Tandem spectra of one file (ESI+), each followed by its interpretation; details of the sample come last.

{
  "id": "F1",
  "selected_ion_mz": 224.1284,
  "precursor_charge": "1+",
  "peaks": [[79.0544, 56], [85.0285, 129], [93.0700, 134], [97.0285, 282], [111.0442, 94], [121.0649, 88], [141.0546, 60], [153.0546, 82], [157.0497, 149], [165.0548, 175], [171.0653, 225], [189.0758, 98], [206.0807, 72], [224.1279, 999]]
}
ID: Composition C12H18NO3+; not identified further. (p = 0.91). RT = 0.9 min

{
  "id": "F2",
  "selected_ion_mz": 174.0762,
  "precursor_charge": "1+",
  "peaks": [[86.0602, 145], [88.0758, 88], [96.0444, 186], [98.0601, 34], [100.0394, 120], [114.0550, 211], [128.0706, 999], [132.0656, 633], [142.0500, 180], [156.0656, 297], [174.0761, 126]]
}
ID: Likely formula C7H11NO4 ([M+H]+, ion C7H12NO4+). (p = 1.00). RT = 0.9 min

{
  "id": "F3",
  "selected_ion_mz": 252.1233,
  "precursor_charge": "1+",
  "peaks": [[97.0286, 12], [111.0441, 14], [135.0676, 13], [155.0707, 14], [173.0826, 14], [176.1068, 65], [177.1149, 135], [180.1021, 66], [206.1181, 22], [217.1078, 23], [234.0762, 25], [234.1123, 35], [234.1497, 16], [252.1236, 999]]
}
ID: Composition C13H18NO4+; not identified further. (p = 1.00). RT = 1.0 min.
Chance of each structure for C13H17NO4 [M+H]+: 2,3-dihydroxy-3-(4-pyrrolidin-1-ylphenyl)propanoic acid, O=C(O)C(O)C(O)c1ccc(N2CCCC2)cc1, p=12%; something else, p=88%

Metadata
Source given for the study: environmental samples
Instrument: Q Exactive
Material: reef water dissolved organic matter
Setting: coral reef
Dataset: Moorea2021 Diel PearlJam Recharge
